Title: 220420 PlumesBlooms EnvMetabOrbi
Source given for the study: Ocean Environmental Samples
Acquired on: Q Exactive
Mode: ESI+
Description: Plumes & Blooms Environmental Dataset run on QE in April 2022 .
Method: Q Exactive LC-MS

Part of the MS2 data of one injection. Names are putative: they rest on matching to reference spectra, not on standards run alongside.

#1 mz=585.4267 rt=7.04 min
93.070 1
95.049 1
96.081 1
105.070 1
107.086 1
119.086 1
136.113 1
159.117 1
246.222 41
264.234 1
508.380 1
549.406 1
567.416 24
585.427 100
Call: The ion is C35H57N2O5+.
Peak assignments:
246.222 C17H28N+
567.416 C35H55N2O4+
585.427 precursor

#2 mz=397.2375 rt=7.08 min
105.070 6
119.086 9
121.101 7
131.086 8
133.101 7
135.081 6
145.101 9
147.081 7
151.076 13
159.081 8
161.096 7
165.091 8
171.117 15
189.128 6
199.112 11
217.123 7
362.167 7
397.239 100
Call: The ion is C25H33O4+. Likely class: Prenol lipids.
Peak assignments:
105.070 C8H9+
119.086 C9H11+
121.101 C9H13+
131.086 C10H11+
133.101 C10H13+
135.081 C9H11O+
145.101 C11H13+
147.081 C10H11O+
151.076 C9H11O2+
159.081 C11H11O+
161.096 C11H13O+
165.091 C10H13O2+
171.117 C13H15+
189.128 C13H17O+
199.112 C14H15O+
217.123 C14H17O2+
397.239 precursor

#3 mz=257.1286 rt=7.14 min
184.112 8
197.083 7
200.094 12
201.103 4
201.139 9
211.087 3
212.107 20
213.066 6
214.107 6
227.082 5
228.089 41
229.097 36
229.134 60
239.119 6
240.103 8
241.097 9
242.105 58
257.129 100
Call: The ion is C15H17N2O2+.
Peak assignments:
184.112 C13H14N+
197.083 C13H11NO+•
200.094 C12H12N2O+•
201.103 C12H13N2O+
201.139 C13H17N2+
211.087 C13H11N2O+
212.107 C14H14NO+
213.066 C12H9N2O2+
227.082 C13H11N2O2+
228.089 C13H12N2O2+•
229.097 C13H13N2O2+
229.134 C14H17N2O+
239.119 C15H15N2O+
240.103 C15H14NO2+
241.097 C14H13N2O2+
242.105 C14H14N2O2+•
257.129 precursor

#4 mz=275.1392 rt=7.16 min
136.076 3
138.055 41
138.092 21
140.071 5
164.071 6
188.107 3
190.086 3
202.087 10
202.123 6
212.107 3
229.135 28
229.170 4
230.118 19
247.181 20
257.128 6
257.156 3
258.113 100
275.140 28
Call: Likely formula C15H18N2O3 ([M+H]+, ion C15H19N2O3+).
Peak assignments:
138.055 C7H8NO2+
138.092 C8H12NO+
140.071 C7H10NO2+
164.071 C9H10NO2+
202.087 C12H12NO2+
202.123 C13H16NO+
229.135 C14H17N2O+
230.118 C14H16NO2+
257.128 C15H17N2O2+
258.113 C15H16NO3+
275.140 precursor

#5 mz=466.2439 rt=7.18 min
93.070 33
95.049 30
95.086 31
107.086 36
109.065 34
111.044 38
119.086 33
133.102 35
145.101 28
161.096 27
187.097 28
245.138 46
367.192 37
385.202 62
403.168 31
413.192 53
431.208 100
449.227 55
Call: The ion is C24H36NO8+.
Peak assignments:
93.070 C7H9+
95.049 C6H7O+
95.086 C7H11+
107.086 C8H11+
109.065 C7H9O+
111.044 C6H7O2+
119.086 C9H11+
133.102 C10H13+
145.101 C11H13+
161.096 C11H13O+
187.097 C9H15O4+
245.138 C12H21O5+
367.192 C23H27O4+
385.202 C23H29O5+
431.208 C24H31O7+

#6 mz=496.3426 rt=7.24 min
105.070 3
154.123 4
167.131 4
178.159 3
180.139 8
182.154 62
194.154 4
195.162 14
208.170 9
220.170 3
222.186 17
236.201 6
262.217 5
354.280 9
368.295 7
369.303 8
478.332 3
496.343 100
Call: The ion is C31H46NO4+.
Peak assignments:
105.070 C8H9+
154.123 C9H16NO+
178.159 C12H20N+
180.139 C11H18NO+
182.154 C11H20NO+
194.154 C12H20NO+
208.170 C13H22NO+
220.170 C14H22NO+
222.186 C14H24NO+
236.201 C15H26NO+
262.217 C17H28NO+
354.280 C24H36NO+
368.295 C25H38NO+
369.303 C25H39NO+•
478.332 C31H44NO3+
496.343 precursor

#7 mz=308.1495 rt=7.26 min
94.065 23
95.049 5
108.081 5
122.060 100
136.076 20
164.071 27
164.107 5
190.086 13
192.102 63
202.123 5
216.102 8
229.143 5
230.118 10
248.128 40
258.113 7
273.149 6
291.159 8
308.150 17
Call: The ion is C16H22NO5+.
Peak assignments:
94.065 C6H8N+
95.049 C6H7O+
108.081 C7H10N+
122.060 C7H8NO+
136.076 C8H10NO+
164.071 C9H10NO2+
164.107 C10H14NO+
190.086 C11H12NO2+
192.102 C11H14NO2+
202.123 C13H16NO+
216.102 C13H14NO2+
230.118 C14H16NO2+
248.128 C14H18NO3+
258.113 C15H16NO3+
308.150 precursor

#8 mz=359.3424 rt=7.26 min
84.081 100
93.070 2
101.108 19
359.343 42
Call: Tentative composition C24H43N2+.
Peak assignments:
84.081 C5H10N+
101.108 C5H13N2+
359.343 precursor

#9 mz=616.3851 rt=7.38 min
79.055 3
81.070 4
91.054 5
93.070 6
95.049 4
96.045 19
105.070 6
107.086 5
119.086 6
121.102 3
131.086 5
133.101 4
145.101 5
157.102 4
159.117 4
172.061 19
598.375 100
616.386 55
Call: The ion is C35H54NO8+.
Peak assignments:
81.070 C6H9+
91.054 C7H7+
93.070 C7H9+
96.045 C5H6NO+
105.070 C8H9+
107.086 C8H11+
119.086 C9H11+
131.086 C10H11+
145.101 C11H13+
172.061 C7H10NO4+
598.375 C35H52NO7+
616.386 precursor

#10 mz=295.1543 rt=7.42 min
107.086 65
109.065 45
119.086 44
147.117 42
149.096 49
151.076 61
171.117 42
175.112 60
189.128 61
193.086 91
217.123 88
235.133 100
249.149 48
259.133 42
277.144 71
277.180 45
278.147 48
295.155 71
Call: Likely formula C16H22O5 ([M+H]+, ion C16H23O5+).
Peak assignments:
107.086 C8H11+
109.065 C7H9O+
119.086 C9H11+
147.117 C11H15+
149.096 C10H13O+
151.076 C9H11O2+
171.117 C13H15+
175.112 C12H15O+
189.128 C13H17O+
193.086 C11H13O3+
217.123 C14H17O2+
235.133 C14H19O3+
249.149 C15H21O3+
259.133 C16H19O3+
277.144 C16H21O4+
295.155 precursor

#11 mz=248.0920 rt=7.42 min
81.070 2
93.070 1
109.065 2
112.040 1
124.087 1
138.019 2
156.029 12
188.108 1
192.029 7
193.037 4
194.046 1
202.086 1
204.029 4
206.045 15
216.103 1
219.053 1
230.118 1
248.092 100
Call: Likely formula C13H13NO4 ([M+H]+, ion C13H14NO4+). Likely class: Pyrans.
Peak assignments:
81.070 C6H9+
93.070 C7H9+
109.065 C7H9O+
112.040 C5H6NO2+
138.019 C6H4NO3+
156.029 C6H6NO4+
192.029 C9H6NO4+
193.037 C9H7NO4+•
194.046 C9H8NO4+
204.029 C10H6NO4+
206.045 C10H8NO4+
248.092 precursor
Chance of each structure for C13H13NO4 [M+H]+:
C=C1NC(=O)c2c1oc(C=CCCC)c(O)c2=O (in silico), p=0.22
not listed, p=0.78

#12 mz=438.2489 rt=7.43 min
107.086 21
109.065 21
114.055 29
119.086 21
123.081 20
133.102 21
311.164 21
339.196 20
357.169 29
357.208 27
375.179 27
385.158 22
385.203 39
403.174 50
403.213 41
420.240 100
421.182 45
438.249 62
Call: The ion is C23H36NO7+.
Peak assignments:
107.086 C8H11+
109.065 C7H9O+
119.086 C9H11+
123.081 C8H11O+
133.102 C10H13+
311.164 C20H23O3+
339.196 C22H27O3+
403.213 C23H31O6+
420.240 C23H34NO6+
438.249 precursor

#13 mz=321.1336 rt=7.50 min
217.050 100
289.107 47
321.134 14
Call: Likely formula C17H20O6 ([M+H]+, ion C17H21O6+).
Peak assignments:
217.050 C12H9O4+
289.107 C16H17O5+
321.134 precursor

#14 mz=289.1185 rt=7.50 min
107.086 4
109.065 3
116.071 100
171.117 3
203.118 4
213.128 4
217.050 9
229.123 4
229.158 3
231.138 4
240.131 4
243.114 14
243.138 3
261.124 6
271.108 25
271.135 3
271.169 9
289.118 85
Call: The ion is C15H17N2O4+. Another ion of the same compound would help confirm this.
Peak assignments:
116.071 C5H10NO2+
217.050 C12H9O4+
261.124 C14H17N2O3+
271.108 C15H15N2O3+
289.118 precursor

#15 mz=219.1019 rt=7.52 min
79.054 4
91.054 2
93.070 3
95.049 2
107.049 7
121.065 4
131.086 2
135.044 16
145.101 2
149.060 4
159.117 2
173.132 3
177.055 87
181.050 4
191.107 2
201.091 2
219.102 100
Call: The ion is C13H15O3+.
Peak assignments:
79.054 C6H7+
107.049 C7H7O+
121.065 C8H9O+
135.044 C8H7O2+
149.060 C9H9O2+
177.055 C10H9O3+
219.102 precursor

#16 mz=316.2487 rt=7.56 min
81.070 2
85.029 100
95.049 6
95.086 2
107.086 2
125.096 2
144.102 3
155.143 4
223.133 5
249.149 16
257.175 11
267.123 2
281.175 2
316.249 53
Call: [M+H]+ of CAR 10:0, C17H33NO4 (rule-based lipid annotation).
Peak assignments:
85.029 C4H5O2+
95.049 C6H7O+
155.143 C10H19O+
257.175 C14H25O4+
316.249 precursor

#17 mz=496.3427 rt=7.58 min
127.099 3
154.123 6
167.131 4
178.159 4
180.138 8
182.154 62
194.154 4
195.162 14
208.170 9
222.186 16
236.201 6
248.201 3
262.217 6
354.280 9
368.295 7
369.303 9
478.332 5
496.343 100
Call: The ion is C31H46NO4+.
Peak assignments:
154.123 C9H16NO+
178.159 C12H20N+
180.138 C11H18NO+
182.154 C11H20NO+
194.154 C12H20NO+
208.170 C13H22NO+
222.186 C14H24NO+
236.201 C15H26NO+
248.201 C16H26NO+
262.217 C17H28NO+
354.280 C24H36NO+
368.295 C25H38NO+
369.303 C25H39NO+•
478.332 C31H44NO3+
496.343 precursor

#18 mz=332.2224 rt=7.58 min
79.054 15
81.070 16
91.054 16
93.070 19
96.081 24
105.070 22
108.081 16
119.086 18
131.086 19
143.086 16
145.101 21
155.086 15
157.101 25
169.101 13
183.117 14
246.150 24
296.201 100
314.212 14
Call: The ion is C20H30NO3+.
Peak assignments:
79.054 C6H7+
81.070 C6H9+
91.054 C7H7+
93.070 C7H9+
96.081 C6H10N+
105.070 C8H9+
108.081 C7H10N+
119.086 C9H11+
131.086 C10H11+
143.086 C11H11+
145.101 C11H13+
155.086 C12H11+
157.101 C12H13+
169.101 C13H13+
183.117 C14H15+
246.150 C15H20NO2+
296.201 C20H26NO+
314.212 C20H28NO2+

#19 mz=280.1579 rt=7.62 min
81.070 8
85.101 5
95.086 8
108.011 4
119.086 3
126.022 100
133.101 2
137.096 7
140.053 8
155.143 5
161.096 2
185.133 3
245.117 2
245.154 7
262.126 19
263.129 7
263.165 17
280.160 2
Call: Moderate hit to Tau-C10:0, CCCCCCCCCC(=O)NCCS(=O)(=O)O; C12H25NO4S as [M+H]+. The formula is firmer than the structure.
Peak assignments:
81.070 C6H9+
85.101 C6H13+
95.086 C7H11+
108.011 C2H6NO2S+
126.022 C2H8NO3S+
155.143 C10H19O+
280.160 precursor

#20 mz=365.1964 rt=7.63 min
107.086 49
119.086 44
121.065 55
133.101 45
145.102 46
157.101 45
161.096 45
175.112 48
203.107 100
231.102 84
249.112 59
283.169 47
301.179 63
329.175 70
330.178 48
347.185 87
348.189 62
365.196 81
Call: The ion is C20H29O6+.
Peak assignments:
107.086 C8H11+
119.086 C9H11+
121.065 C8H9O+
133.101 C10H13+
145.102 C11H13+
157.101 C12H13+
161.096 C11H13O+
175.112 C12H15O+
203.107 C13H15O2+
231.102 C14H15O3+
249.112 C14H17O4+
283.169 C19H23O2+
329.175 C20H25O4+
347.185 C20H27O5+
365.196 precursor

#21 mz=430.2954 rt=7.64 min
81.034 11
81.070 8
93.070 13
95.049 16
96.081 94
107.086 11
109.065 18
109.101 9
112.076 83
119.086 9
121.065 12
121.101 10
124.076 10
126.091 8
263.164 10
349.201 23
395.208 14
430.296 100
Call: The ion is C26H40NO4+.
Peak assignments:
81.034 C5H5O+
81.070 C6H9+
93.070 C7H9+
95.049 C6H7O+
96.081 C6H10N+
107.086 C8H11+
109.065 C7H9O+
109.101 C8H13+
112.076 C6H10NO+
119.086 C9H11+
121.065 C8H9O+
121.101 C9H13+
124.076 C7H10NO+
126.091 C7H12NO+
263.164 C16H23O3+
430.296 precursor

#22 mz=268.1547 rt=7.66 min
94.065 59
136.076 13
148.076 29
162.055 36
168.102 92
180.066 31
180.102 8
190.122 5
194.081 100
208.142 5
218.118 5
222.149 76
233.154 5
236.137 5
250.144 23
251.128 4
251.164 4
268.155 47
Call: Likely formula C14H21NO4 ([M+H]+, ion C14H22NO4+).
Peak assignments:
94.065 C6H8N+
136.076 C8H10NO+
148.076 C9H10NO+
168.102 C9H14NO2+
180.066 C9H10NO3+
180.102 C10H14NO2+
194.081 C10H12NO3+
218.118 C13H16NO2+
222.149 C13H20NO2+
250.144 C14H20NO3+
251.128 C14H19O4+
268.155 precursor

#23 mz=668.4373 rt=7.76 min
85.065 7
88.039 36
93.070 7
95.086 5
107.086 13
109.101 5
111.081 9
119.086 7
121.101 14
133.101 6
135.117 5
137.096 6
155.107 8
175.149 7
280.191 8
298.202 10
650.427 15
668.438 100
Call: The ion is C36H62NO10+.
Peak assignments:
85.065 C5H9O+
88.039 C3H6NO2+
93.070 C7H9+
95.086 C7H11+
107.086 C8H11+
109.101 C8H13+
111.081 C7H11O+
119.086 C9H11+
121.101 C9H13+
133.101 C10H13+
135.117 C10H15+
137.096 C9H13O+
155.107 C9H15O2+
175.149 C13H19+
280.191 C16H26NO3+
298.202 C16H28NO4+
650.427 C36H60NO9+
668.438 precursor

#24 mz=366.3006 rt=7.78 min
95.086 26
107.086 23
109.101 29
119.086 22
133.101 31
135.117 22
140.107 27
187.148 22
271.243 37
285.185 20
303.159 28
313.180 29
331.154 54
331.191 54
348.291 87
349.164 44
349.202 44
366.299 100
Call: The ion is C22H40NO3+.
Peak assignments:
95.086 C7H11+
107.086 C8H11+
109.101 C8H13+
119.086 C9H11+
133.101 C10H13+
135.117 C10H15+
187.148 C14H19+
271.243 C20H31+
348.291 C22H38NO2+
366.299 precursor

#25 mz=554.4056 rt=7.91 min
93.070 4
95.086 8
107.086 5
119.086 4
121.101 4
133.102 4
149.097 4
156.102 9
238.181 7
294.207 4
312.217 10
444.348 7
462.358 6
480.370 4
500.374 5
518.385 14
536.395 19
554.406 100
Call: Likely formula C31H55NO7 ([M+H]+, ion C31H56NO7+).
Peak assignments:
93.070 C7H9+
95.086 C7H11+
107.086 C8H11+
119.086 C9H11+
121.101 C9H13+
133.102 C10H13+
149.097 C10H13O+
156.102 C8H14NO2+
238.181 C14H24NO2+
294.207 C17H28NO3+
312.217 C17H30NO4+
444.348 C28H46NO3+
462.358 C28H48NO4+
480.370 C28H50NO5+
500.374 C31H50NO4+
518.385 C31H52NO5+
536.395 C31H54NO6+
554.406 precursor

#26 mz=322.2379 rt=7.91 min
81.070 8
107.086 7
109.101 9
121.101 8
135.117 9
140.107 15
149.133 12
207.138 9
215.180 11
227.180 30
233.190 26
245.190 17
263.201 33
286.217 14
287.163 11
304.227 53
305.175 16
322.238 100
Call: The ion is C19H32NO3+.
Peak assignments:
81.070 C6H9+
107.086 C8H11+
109.101 C8H13+
121.101 C9H13+
135.117 C10H15+
140.107 C8H14NO+
149.133 C11H17+
207.138 C13H19O2+
215.180 C16H23+
227.180 C17H23+
233.190 C16H25O+
245.190 C17H25O+
263.201 C17H27O2+
286.217 C19H28NO+
304.227 C19H30NO2+
322.238 precursor

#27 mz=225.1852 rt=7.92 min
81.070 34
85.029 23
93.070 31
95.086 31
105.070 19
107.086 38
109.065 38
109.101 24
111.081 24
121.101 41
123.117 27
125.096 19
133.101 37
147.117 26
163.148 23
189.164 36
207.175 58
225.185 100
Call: The ion is C14H25O2+.
Peak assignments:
81.070 C6H9+
85.029 C4H5O2+
93.070 C7H9+
95.086 C7H11+
105.070 C8H9+
107.086 C8H11+
109.065 C7H9O+
109.101 C8H13+
111.081 C7H11O+
121.101 C9H13+
123.117 C9H15+
125.096 C8H13O+
147.117 C11H15+
163.148 C12H19+
189.164 C14H21+
207.175 C14H23O+
225.185 precursor

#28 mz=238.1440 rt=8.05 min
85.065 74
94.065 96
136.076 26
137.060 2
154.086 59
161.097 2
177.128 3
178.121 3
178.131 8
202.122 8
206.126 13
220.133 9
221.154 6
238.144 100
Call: The ion is C13H20NO3+.
Peak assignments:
85.065 C5H9O+
94.065 C6H8N+
136.076 C8H10NO+
154.086 C8H12NO2+
202.122 C13H16NO+
220.133 C13H18NO2+
238.144 precursor

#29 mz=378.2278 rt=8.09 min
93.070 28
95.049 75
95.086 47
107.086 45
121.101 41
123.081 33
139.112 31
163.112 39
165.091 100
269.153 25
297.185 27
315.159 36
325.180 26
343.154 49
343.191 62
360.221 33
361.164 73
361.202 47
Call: Likely formula C21H28O5 ([M+NH4]+, ion C21H32NO5+).
Peak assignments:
93.070 C7H9+
95.049 C6H7O+
95.086 C7H11+
107.086 C8H11+
121.101 C9H13+
123.081 C8H11O+
139.112 C9H15O+
163.112 C11H15O+
165.091 C10H13O2+
269.153 C18H21O2+
297.185 C20H25O2+
315.159 C19H23O4+
325.180 C21H25O3+
343.191 C21H27O4+
361.202 C21H29O5+
